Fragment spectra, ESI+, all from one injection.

{"title": "S1", "pepmass": 613.4825, "precursorCharge": "1+", "peakList": [[81.068, 1], [95.084, 2, "C7H11+"], [105.070, 1, "C8H9+"], [121.100, 2, "C9H13+"], [123.115, 2, "C9H15+"], [131.084, 2, "C10H11+"], [133.098, 1], [135.116, 4, "C10H15+"], [137.134, 1], [145.098, 1], [147.116, 2, "C11H15+"], [149.134, 1], [159.114, 4], [163.147, 2, "C12H19+"], [173.128, 2], [187.148, 1, "C14H19+"], [217.198, 1], [231.213, 1], [259.206, 2], [261.221, 4, "C18H29O+"], [262.225, 2], [263.235, 2, "C18H31O+"], [279.234, 1], [333.244, 4], [335.258, 16, "C21H35O3+"], [336.260, 4], [337.270, 4], [338.277, 1], [475.394, 1], [521.432, 1, "C36H57O2+ loss of C3H8O3"], [539.446, 1], [595.472, 7], [596.473, 4], [597.480, 1], [611.395, 2], [613.482, 100, "C39H65O5+ (precursor)"]]}
Likely formula C39H64O5 ([M+H]+, ion C39H65O5+). Class: Glycerolipids. Retention 8.2 min.

{"title": "S2", "pepmass": 732.5625, "precursorCharge": "1+", "peakList": [[262.252, 9, "C18H32N+"], [280.263, 13, "C18H34NO+"], [298.275, 6], [534.488, 5], [552.499, 26], [553.502, 9], [570.508, 100, "C34H68NO5+ loss of C6H10O5"], [571.513, 36], [572.516, 7], [729.000, 7], [729.500, 4]]}
Likely formula C40H77NO10 ([M+H]+, ion C40H78NO10+). Class: Sphingolipids. Retention 8.2 min.

{"title": "S3", "pepmass": 732.5616, "precursorCharge": "1+", "peakList": [[262.253, 20, "C18H32N+"], [272.258, 7, "C16H34NO2+"], [280.264, 21], [281.265, 4], [298.274, 10, "C18H36NO2+"], [534.487, 7, "C34H64NO3+ loss of C6H14O7"], [552.498, 40, "C34H66NO4+ loss of C6H12O6"], [553.501, 19], [570.509, 100, "C34H68NO5+ loss of C6H10O5"], [571.513, 44], [572.516, 10], [728.499, 7], [729.001, 25], [729.502, 13], [730.005, 6]]}
Likely formula C40H77NO10 ([M+H]+, ion C40H78NO10+). Class: Sphingolipids. Retention 8.3 min.

{"title": "S4", "pepmass": 716.5681, "precursorCharge": "1+", "peakList": [[264.268, 9, "C18H34N+"], [282.279, 15, "C18H36NO+"], [518.492, 4, "C34H64NO2+ loss of C6H14O7"], [536.502, 40, "C34H66NO3+ loss of C6H12O6"], [537.503, 13], [554.514, 100, "C34H68NO4+ loss of C6H10O5"], [555.517, 39], [556.523, 8]]}
Ion formula C40H78NO9+; adduct and structure open. Retention 8.7 min.

{"title": "S5", "pepmass": 716.5678, "precursorCharge": "1+", "peakList": [[264.269, 7], [272.258, 5, "C16H34NO2+"], [282.280, 14], [518.495, 4], [536.502, 42, "C34H66NO3+ loss of C6H12O6"], [537.506, 15], [538.516, 5, "C34H68NO3+ loss of C6H10O6"], [554.514, 100, "C34H68NO4+ loss of C6H10O5"], [555.516, 42], [556.526, 12, "C34H70NO4+ loss of C6H8O5"], [716.563, 4, "C40H78NO9+ (precursor)"]]}
Ion formula C40H78NO9+; adduct and structure open. Retention 8.7 min.

{"title": "S6", "pepmass": 613.4829, "precursorCharge": "1+", "peakList": [[81.068, 3], [83.084, 3], [95.084, 3, "C7H11+"], [109.098, 3], [119.084, 3, "C9H11+"], [121.101, 4, "C9H13+"], [123.115, 3], [131.085, 3, "C10H11+"], [133.100, 9, "C10H13+"], [135.115, 7, "C10H15+"], [137.133, 3], [147.118, 4], [149.133, 6, "C11H17+"], [159.115, 3], [161.130, 5], [163.149, 4], [173.133, 4, "C13H17+"], [187.146, 3, "C14H19+"], [201.162, 3, "C15H21+"], [241.187, 3], [243.211, 3], [259.206, 5], [261.222, 9], [299.235, 3, "C21H31O+"], [333.247, 3], [335.257, 20, "C21H35O3+"], [336.261, 4], [337.271, 5, "C21H37O3+"], [423.360, 31, "C30H47O+ loss of C9H18O4"], [424.365, 11], [521.432, 4, "C36H57O2+ loss of C3H8O3"], [595.475, 11], [596.482, 4], [611.386, 4], [611.427, 3], [613.483, 100, "C39H65O5+ (precursor)"]]}
Likely formula C39H64O5 ([M+H]+, ion C39H65O5+). Class: Glycerolipids. Retention 8.7 min.

{"title": "S7", "pepmass": 716.5680, "precursorCharge": "1+", "peakList": [[264.268, 7, "C18H34N+"], [272.256, 5, "C16H34NO2+"], [282.279, 13, "C18H36NO+"], [536.503, 45, "C34H66NO3+ loss of C6H12O6"], [537.504, 14], [554.514, 100, "C34H68NO4+ loss of C6H10O5"], [555.517, 38], [556.520, 7]]}
Ion formula C40H78NO9+; adduct and structure open. Retention 8.8 min.

{"title": "S8", "pepmass": 698.5560, "precursorCharge": "1+", "peakList": [[250.255, 5], [262.253, 100, "C18H32N+"], [263.254, 20], [280.262, 8, "C18H34NO+"], [281.264, 4], [500.485, 5], [518.492, 40, "C34H64NO2+ loss of C6H12O6"], [519.494, 13], [520.499, 5], [536.502, 7, "C34H66NO3+ loss of C6H10O5"], [680.545, 40, "C40H74NO7+ loss of H2O"], [681.549, 17], [695.537, 5]]}
Likely formula C40H75NO8 ([M+H]+, ion C40H76NO8+). Class: Sphingolipids. Retention 8.8 min.

{"title": "S9", "pepmass": 742.5840, "precursorCharge": "1+", "peakList": [[87.042, 4], [117.088, 5], [175.133, 5, "C9H19O3+"], [233.225, 4, "C17H29+"], [250.253, 7, "C17H32N+"], [262.253, 100, "C18H32N+"], [263.256, 15], [280.262, 10, "C18H34NO+"], [299.060, 7], [503.113, 4], [532.508, 5, "C35H66NO2+"], [544.509, 15, "C36H66NO2+ loss of C6H14O7"], [545.515, 6], [546.527, 4], [562.521, 32], [563.522, 15], [724.575, 39], [725.575, 21, "C42H79NO8+•"], [726.596, 5], [740.558, 5], [742.573, 4, "C42H80NO9+ (precursor)"]]}
Likely formula C42H79NO9 ([M+H]+, ion C42H80NO9+). Class: Sphingolipids. Retention 9.0 min.

{"title": "S10", "pepmass": 429.3730, "precursorCharge": "1+", "peakList": [[137.095, 2, "C9H13O+"], [149.095, 4, "C10H13O+"], [163.110, 9, "C11H15O+"], [165.090, 46, "C10H13O2+"], [166.093, 3], [177.090, 5, "C11H13O2+"], [191.105, 6, "C12H15O2+"], [205.121, 5, "C13H17O2+"], [219.137, 5, "C14H19O2+"], [289.216, 2, "C19H29O2+ loss of C10H20"], [427.303, 4], [429.373, 100, "C29H49O2+ (precursor)"]]}
Ion formula C29H49O2+; adduct and structure open. Class: Prenol lipids. Retention 9.1 min.

{"title": "S11", "pepmass": 429.3728, "precursorCharge": "1+", "peakList": [[149.097, 3], [163.111, 7, "C11H15O+"], [165.090, 35, "C10H13O2+"], [166.095, 3], [175.108, 1], [177.090, 4, "C11H13O2+"], [191.107, 4], [205.122, 4, "C13H17O2+"], [219.137, 3, "C14H19O2+"], [233.155, 2], [275.202, 2], [317.246, 1, "C21H33O2+ loss of C8H16"], [411.362, 2, "C29H47O+ loss of H2O"], [427.305, 3], [429.372, 100, "C29H49O2+ (precursor)"]]}
Ion formula C29H49O2+; adduct and structure open. Class: Prenol lipids. Retention 9.1 min.
Possible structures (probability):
  Cc1c(C)c2c(c(C)c1O)C=CC(C)(CCCC(C)CCCC(C)CCCC(C)C)O2 as [M+H]+ 0.12
  Tocopherylquinone, CC1=C(C)C(=O)C(CCC(C)(O)CCCC(C)CCCC(C)CCCC(C)C)=C(C)C1=O as [M+H-H2O]+ 0.09
  Cc1c(C)c2c(c(C)c1O)CCC(C)(CCCC(C)CCCC(C)CCCC(C)(C)O)O2 as [M+H-H2O]+ 0.04
  13-hydroxy-alpha-tocopherol, Cc1c(C)c2c(c(C)c1O)CCC(C)(CCCC(C)CCCC(C)CCCC(C)CO)O2 as [M+H-H2O]+ 0.03
  none of these 0.72

{"title": "S12", "pepmass": 742.5828, "precursorCharge": "1+", "peakList": [[117.088, 5], [233.178, 5], [250.252, 11, "C17H32N+"], [262.252, 100, "C18H32N+"], [263.256, 16], [280.264, 13], [300.289, 4, "C18H38NO2+"], [532.505, 5, "C35H66NO2+"], [544.509, 19, "C36H66NO2+ loss of C6H14O7"], [545.515, 7], [546.522, 7, "C36H68NO2+ loss of C6H12O7"], [562.518, 46, "C36H68NO3+ loss of C6H12O6"], [563.519, 17], [724.571, 48, "C42H78NO8+ loss of H2O"], [725.574, 26, "C42H79NO8+•"], [726.579, 7]]}
Likely formula C42H79NO9 ([M+H]+, ion C42H80NO9+). Class: Sphingolipids. Retention 9.1 min.

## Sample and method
Species: Homo sapiens
Mass spectrometer: maXis
Study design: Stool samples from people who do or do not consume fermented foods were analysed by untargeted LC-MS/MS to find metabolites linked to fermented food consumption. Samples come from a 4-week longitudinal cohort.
Material: feces
Title: Danone fermentation study
Keywords: fecal, fermentation, fermented foods
